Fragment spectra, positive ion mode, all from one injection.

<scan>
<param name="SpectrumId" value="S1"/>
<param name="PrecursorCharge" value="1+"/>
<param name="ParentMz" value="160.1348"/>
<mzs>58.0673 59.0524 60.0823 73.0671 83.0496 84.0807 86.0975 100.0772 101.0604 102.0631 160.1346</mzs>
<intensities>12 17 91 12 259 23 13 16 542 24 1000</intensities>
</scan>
Composition C8H18NO2+; not identified further. (p = 1.00). Observed at 0.3 min.
Peaks: 160.1346 C8H18NO2+ precursor; 101.0604 C5H9O2+ loss of C3H9N; 84.0807 C5H10N+ loss of C3H8O2; 83.0496 C5H7O+ loss of C3H11NO; 60.0823 C3H10N+

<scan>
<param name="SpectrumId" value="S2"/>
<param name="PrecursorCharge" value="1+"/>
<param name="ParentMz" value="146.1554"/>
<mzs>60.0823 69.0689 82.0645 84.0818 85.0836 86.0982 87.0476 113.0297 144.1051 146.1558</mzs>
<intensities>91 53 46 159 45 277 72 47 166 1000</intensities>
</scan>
Composition C8H20NO+; not identified further. (p = 0.99). Observed at 0.3 min.
Peaks: 146.1558 C8H20NO+ precursor; 86.0982 C5H12N+ loss of C3H8O; 84.0818 C5H10N+ loss of C3H10O; 60.0823 C3H10N+ loss of C5H10O

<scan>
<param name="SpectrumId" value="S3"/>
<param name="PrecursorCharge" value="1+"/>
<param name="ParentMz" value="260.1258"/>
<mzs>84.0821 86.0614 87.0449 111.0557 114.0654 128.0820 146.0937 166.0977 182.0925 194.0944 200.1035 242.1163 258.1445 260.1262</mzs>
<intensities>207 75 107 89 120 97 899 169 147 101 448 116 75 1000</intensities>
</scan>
Composition C10H18N3O5+; not identified further. (p = 0.98). Observed at 0.4 min.
Peaks: 260.1262 C10H18N3O5+ precursor; 242.1163 C10H16N3O4+ loss of H2O; 200.1035 C8H14N3O3+ loss of C2H4O2; 194.0944 C9H12N3O2+ loss of CH6O3; 182.0925 C8H12N3O2+ loss of C2H6O3; 166.0977 C8H12N3O+ loss of C2H6O4; 146.0937 C5H12N3O2+; 128.0820 C5H10N3O+; 111.0557 C5H7N2O+; 87.0449 C4H7O2+; 86.0614 C4H8NO+; 84.0821 C5H10N+

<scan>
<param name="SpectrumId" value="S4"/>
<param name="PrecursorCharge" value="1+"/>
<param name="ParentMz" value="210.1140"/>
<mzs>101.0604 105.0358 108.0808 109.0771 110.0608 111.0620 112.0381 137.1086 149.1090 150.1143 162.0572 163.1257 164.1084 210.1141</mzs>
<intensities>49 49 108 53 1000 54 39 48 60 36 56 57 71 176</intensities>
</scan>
Likely formula C11H15NO3 ([M+H]+, ion C11H16NO3+). (p = 0.94). Observed at 0.5 min.
Peaks: 210.1141 C11H16NO3+ precursor; 164.1084 C10H14NO+ loss of CH2O2; 162.0572 C9H8NO2+ loss of C2H8O; 110.0608 C6H8NO+; 108.0808 C7H10N+; 101.0604 C5H9O2+

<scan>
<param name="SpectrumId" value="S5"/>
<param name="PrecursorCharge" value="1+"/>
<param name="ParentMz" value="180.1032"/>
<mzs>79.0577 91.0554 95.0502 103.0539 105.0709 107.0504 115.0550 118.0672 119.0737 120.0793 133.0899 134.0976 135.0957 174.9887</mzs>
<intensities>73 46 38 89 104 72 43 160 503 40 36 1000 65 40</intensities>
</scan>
Likely formula C10H13NO2 ([M+H]+, ion C10H14NO2+). (p = 0.98). Observed at 0.6 min.
Peaks: 134.0976 C9H12N+ loss of CH2O2; 119.0737 C8H9N+•; 118.0672 C8H8N+ loss of C2H6O2; 115.0550 C9H7+ loss of CH7NO2; 107.0504 C7H7O+ loss of C3H7NO; 105.0709 C8H9+ loss of C2H5NO2; 103.0539 C8H7+ loss of C2H7NO2; 91.0554 C7H7+ loss of C3H7NO2
Candidates for C10H13NO2 [M+H]+, with the chance of each: 46% N-Methylphenylalanine, CNC(Cc1ccccc1)C(=O)O; 54% something else

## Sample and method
Species: Homo sapiens
MS platform: impact
Preparation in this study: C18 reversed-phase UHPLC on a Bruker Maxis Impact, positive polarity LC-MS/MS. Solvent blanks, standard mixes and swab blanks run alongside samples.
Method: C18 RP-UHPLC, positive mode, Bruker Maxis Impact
Material: Stool
Study: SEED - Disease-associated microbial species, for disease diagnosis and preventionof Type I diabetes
